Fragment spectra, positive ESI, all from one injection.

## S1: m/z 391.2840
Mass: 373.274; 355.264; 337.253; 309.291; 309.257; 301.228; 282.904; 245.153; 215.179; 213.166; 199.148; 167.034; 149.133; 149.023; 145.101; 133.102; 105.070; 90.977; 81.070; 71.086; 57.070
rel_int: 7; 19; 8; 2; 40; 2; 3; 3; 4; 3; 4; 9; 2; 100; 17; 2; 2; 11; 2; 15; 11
ion: C24H37O3+ (loss of H2O); C24H35O2+ (loss of 2 H2O); C24H33O+ (loss of 3 H2O); -; C23H33+ (loss of CH6O4); -; -; C16H21O2+; C16H23+; -; C15H19+; C8H7O4+; C11H17+; C8H5O3+; C11H13+; C10H13+; C8H9+; -; C6H9+; -; -
Tentative: 12-Ketolithocholic acid (C24H38O4, [M+H]+), CC(CCC(=O)O)C1CCC2C3CCC4CC(O)CCC4(C)C3CC(=O)C12C, or a close isomer. Class: Steroids and steroid derivatives. Retention time: 5.9 min.

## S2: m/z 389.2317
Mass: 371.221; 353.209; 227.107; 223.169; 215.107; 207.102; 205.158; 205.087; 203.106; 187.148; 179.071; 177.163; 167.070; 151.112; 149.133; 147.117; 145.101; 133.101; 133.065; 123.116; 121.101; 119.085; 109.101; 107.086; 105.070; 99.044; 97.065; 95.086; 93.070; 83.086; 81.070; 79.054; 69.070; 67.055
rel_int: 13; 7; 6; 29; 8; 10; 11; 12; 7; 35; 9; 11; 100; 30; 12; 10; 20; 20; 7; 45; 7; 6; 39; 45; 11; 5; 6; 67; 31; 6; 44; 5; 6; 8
ion: C23H31O4+ (loss of H2O); -; C15H15O2+; C14H23O2+; C14H15O2+; C12H15O3+; C14H21O+; C12H13O3+; C13H15O2+; C14H19+; C10H11O3+; C13H21+; C9H11O3+; C10H15O+; C11H17+; C11H15+; C11H13+; C10H13+; C9H9O+; C9H15+; C9H13+; C9H11+; C8H13+; C8H11+; C8H9+; C5H7O2+; C6H9O+; C7H11+; C7H9+; C6H11+; C6H9+; C6H7+; C5H9+; C5H7+
Ion formula C23H33O5+; adduct and structure open. (p = 0.91). Retention time: 6.0 min.

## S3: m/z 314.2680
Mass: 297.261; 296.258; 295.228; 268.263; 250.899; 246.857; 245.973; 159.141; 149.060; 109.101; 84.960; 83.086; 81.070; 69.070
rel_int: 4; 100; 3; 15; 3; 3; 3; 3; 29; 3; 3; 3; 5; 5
ion: -; C18H34NO2+ (loss of H2O); -; C17H34NO+ (loss of CH2O2); -; -; -; -; -; -; -; -; C6H9+; C5H9+
Ion formula C18H36NO3+; adduct and structure open. (p = 0.99). Retention time: 6.0 min.

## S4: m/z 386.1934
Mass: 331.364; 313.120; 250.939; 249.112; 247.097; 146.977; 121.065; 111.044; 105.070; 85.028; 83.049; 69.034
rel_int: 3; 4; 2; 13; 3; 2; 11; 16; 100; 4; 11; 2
ion: -; -; -; C14H17O4+; -; -; C8H9O+; C6H7O2+; C8H9+; -; C5H7O+; -
Likely formula C22H24O5 ([M+NH4]+, ion C22H28NO5+). (p = 0.96). Retention time: 6.0 min.

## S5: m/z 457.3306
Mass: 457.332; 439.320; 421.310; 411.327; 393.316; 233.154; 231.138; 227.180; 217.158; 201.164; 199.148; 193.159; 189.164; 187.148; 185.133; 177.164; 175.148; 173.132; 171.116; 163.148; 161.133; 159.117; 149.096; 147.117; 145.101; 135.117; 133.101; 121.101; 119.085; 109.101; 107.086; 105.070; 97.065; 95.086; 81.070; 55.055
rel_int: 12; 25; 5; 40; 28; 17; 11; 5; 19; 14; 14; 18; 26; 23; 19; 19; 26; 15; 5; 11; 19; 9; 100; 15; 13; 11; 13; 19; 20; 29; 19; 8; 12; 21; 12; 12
ion: C29H45O4+ (precursor); C29H43O3+ (loss of H2O); -; C28H43O2+ (loss of CH2O2); C28H41O+ (loss of CH2O2 + H2O); C15H21O2+; -; -; C15H21O+; C15H21+; -; C13H21O+; C14H21+; C14H19+; C14H17+; C13H21+; C13H19+; C13H17+; C13H15+; C12H19+; C12H17+; C12H15+; C10H13O+; C11H15+; C11H13+; C10H15+; C10H13+; C9H13+; C9H11+; C8H13+; C8H11+; C8H9+; C6H9O+; C7H11+; C6H9+; -
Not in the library, but it fragments like Betulonic acid (C=C(C)C1CCC2(C(=O)O)CCC3(C)C(CCC4C5(C)CCC(=O)C(C)(C)C5CCC43C)C12) offset by +1.9793 = +O -CH2. Formula C29H44O4, [M+H]+. Treat the relationship as a lead only. Retention time: 6.0 min.

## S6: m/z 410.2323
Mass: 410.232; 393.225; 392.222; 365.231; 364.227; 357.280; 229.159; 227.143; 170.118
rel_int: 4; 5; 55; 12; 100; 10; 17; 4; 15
ion: C25H32NO4+ (precursor); -; C25H30NO3+ (loss of H2O); -; C24H30NO2+ (loss of CH2O2); -; C16H21O+; C16H19O+; C9H16NO2+
Likely formula C25H31NO4 ([M+H]+, ion C25H32NO4+). (p = 0.91). Retention time: 6.1 min.

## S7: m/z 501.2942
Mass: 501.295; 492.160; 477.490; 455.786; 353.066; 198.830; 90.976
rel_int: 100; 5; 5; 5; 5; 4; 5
No confident match or formula. Retention time: 6.1 min.

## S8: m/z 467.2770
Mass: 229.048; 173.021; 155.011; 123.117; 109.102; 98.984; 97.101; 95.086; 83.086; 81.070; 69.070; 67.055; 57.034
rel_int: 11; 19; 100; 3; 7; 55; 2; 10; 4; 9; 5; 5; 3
ion: C6H14O7P+; C3H10O6P+; C3H8O5P+; -; C8H13+; H4O4P+; -; C7H11+; C6H11+; C6H9+; C5H9+; C5H7+; -
Ion formula C22H44O8P+; adduct and structure open. (p = 0.99). Retention time: 6.1 min.

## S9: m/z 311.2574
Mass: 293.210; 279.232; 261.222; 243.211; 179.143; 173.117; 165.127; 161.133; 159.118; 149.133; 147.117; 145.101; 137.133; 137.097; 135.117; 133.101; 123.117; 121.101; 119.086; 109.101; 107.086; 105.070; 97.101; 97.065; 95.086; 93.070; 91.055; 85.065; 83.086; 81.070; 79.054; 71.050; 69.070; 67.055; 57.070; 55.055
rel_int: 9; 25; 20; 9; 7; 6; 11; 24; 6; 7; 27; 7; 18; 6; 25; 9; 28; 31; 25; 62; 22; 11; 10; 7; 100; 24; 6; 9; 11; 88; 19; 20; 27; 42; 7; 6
ion: -; C18H31O2+ (loss of CH4O); C18H29O+ (loss of CH6O2); C18H27+ (loss of CH8O3); C12H19O+; C9H17O3+; C11H17O+; C12H17+; C12H15+; C11H17+; C11H15+; C11H13+; C10H17+; C9H13O+; C10H15+; C10H13+; C9H15+; C9H13+; C9H11+; C8H13+; C8H11+; C8H9+; C7H13+; C6H9O+; C7H11+; C7H9+; C7H7+; C5H9O+; C6H11+; C6H9+; C6H7+; C4H7O+; C5H9+; C5H7+; C4H9+; C4H7+
Ion formula C19H35O3+; adduct and structure open. Class: Fatty Acyls. (p = 1.00). Retention time: 6.2 min.

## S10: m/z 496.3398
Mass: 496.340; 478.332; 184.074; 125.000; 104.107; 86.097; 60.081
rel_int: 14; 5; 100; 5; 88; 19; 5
ion: C24H51NO7P+ (precursor); C24H49NO6P+ (loss of H2O); C5H15NO4P+; C2H6O4P+; C5H14NO+; C5H12N+; C3H10N+
Fragments are those of a lysophosphatidylcholine. Mass fits LPC 16:0, C24H50NO7P, as [M+H]+. Retention time: 6.2 min.

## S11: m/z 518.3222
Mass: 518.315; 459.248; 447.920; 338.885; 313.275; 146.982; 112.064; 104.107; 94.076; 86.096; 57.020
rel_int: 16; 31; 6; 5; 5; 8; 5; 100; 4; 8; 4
ion: -; C21H41NaO7P+ (loss of C3H9N); -; -; C19H37O3+; C2H5NaO4P+; -; C5H14NO+; -; C5H12N+; -
[M+Na]+ of LPC 16:0, C24H50NO7P; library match, given at the level the spectrum supports. (lysophosphatidylcholine). Retention time: 6.2 min.

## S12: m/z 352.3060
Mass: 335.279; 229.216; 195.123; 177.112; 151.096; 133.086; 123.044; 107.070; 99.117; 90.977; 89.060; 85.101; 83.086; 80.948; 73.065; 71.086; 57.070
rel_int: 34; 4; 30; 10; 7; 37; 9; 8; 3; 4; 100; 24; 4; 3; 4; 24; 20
ion: C18H39O5+ (loss of NH3); -; C8H19O5+; -; C6H15O4+; -; -; C4H11O3+; -; -; -; C6H13+; -; -; C4H9O+; C5H11+; C4H9+
Likely formula C18H38O5 ([M+NH4]+, ion C18H42NO5+). (p = 0.97). Retention time: 6.3 min.
Candidates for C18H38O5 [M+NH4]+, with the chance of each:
2-[2-[2-(2-decoxyethoxy)ethoxy]ethoxy]ethanol, CCCCCCCCCCOCCOCCOCCOCCO, p=37%
2-[2-[2-[2-(8-methylnonoxy)ethoxy]ethoxy]ethoxy]ethanol, CC(C)CCCCCCCOCCOCCOCCOCCO, p=5%
none of these, p=58%

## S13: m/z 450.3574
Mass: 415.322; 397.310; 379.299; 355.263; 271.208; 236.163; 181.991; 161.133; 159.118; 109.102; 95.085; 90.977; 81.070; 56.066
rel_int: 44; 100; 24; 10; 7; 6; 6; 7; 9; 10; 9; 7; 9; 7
ion: C27H43O3+ (loss of H2O + NH3); C27H41O2+ (loss of 2 H2O + NH3); C27H39O+ (loss of H9NO3); C24H35O2+ (loss of C3H13NO2); -; -; -; C12H17+; C12H15+; C8H13+; C7H11+; -; C6H9+; -
Ion formula C27H48NO4+; adduct and structure open. Class: Steroids and steroid derivatives. (p = 0.99). Retention time: 6.3 min.

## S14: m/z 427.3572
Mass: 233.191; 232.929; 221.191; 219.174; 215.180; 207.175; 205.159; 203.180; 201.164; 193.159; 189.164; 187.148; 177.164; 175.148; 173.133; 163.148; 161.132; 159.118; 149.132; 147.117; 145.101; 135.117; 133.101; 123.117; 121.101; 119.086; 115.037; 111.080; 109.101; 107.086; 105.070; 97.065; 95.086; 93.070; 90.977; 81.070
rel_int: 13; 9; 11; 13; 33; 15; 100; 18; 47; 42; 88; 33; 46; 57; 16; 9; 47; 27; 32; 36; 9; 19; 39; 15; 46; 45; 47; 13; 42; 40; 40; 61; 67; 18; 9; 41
ion: C16H25O+; -; C15H25O+; C15H23O+; C16H23+; C14H23O+; C14H21O+; C15H23+; C15H21+; C13H21O+; C14H21+; C14H19+; C13H21+; C13H19+; C13H17+; C12H19+; C12H17+; C12H15+; C11H17+; C11H15+; C11H13+; C10H15+; C10H13+; C9H15+; C9H13+; C9H11+; -; C7H11O+; C8H13+; C8H11+; C8H9+; C6H9O+; C7H11+; C7H9+; -; C6H9+
Ion formula C29H47O2+; adduct and structure open. Class: Prenol lipids. (p = 1.00). Retention time: 6.3 min.

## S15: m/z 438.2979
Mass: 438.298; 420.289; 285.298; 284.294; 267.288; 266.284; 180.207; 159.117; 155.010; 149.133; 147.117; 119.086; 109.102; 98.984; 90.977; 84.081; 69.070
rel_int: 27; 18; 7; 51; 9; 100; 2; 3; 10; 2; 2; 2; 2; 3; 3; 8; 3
ion: C21H45NO6P+ (precursor); C21H43NO5P+ (loss of H2O); -; C18H38NO+; -; C18H36N+; -; -; C3H8O5P+; -; -; -; -; H4O4P+; -; C5H10N+; -
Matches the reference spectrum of LPE O-16:1: C21H44NO6P, ion [M+H]+. Belongs to ether lysophosphatidylethanolamine. Retention time: 6.4 min.

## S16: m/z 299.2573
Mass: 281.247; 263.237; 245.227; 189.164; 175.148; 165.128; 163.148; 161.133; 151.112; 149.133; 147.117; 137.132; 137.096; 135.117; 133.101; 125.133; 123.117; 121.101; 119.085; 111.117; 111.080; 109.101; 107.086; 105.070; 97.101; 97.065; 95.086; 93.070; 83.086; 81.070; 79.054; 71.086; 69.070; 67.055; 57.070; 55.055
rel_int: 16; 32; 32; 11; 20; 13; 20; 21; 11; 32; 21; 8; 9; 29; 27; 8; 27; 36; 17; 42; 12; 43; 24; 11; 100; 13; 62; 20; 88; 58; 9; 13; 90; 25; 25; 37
ion: C18H33O2+ (loss of H2O); C18H31O+ (loss of 2 H2O); C18H29+ (loss of 3 H2O); -; -; -; C12H19+; C12H17+; C10H15O+; C11H17+; C11H15+; C10H17+; C9H13O+; C10H15+; C10H13+; C9H17+; C9H15+; C9H13+; C9H11+; C8H15+; C7H11O+; C8H13+; C8H11+; C8H9+; C7H13+; C6H9O+; C7H11+; C7H9+; C6H11+; C6H9+; C6H7+; C5H11+; C5H9+; C5H7+; C4H9+; C4H7+
Ion formula C18H35O3+; adduct and structure open. (p = 1.00). Retention time: 6.4 min.

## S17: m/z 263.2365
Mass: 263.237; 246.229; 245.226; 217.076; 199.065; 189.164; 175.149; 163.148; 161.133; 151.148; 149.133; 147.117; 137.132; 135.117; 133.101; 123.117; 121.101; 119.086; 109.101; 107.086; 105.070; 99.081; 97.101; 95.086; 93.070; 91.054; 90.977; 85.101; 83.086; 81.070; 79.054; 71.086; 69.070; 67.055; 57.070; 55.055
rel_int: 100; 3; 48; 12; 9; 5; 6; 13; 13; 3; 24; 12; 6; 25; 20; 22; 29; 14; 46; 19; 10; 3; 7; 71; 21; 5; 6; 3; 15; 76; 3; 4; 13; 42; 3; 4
ion: C18H31O+ (precursor); -; C18H29+ (loss of H2O); -; -; C14H21+ (loss of C4H10O); C13H19+ (loss of C5H12O); C12H19+; C12H17+; C11H19+; C11H17+; C11H15+; C10H17+; C10H15+; C10H13+; C9H15+; C9H13+; C9H11+; C8H13+; C8H11+; C8H9+; -; C7H13+; C7H11+; C7H9+; C7H7+; -; -; C6H11+; C6H9+; -; C5H11+; C5H9+; C5H7+; -; C4H7+
Ion formula C18H31O+; adduct and structure open. (p = 1.00). Retention time: 6.4 min.

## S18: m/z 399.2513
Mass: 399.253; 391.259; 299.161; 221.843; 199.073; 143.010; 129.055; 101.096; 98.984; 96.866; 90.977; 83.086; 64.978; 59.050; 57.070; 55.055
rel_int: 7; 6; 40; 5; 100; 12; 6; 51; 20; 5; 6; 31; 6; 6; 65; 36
ion: C18H40O7P+ (precursor); -; C12H28O6P+; -; C6H16O5P+; C2H8O5P+; C6H9O3+; C6H13O+; H4O4P+; -; -; C6H11+; -; C3H7O+; C4H9+; C4H7+
Ion formula C18H40O7P+; adduct and structure open. Class: Organic phosphoric acids and derivatives. (p = 1.00). Retention time: 6.5 min.
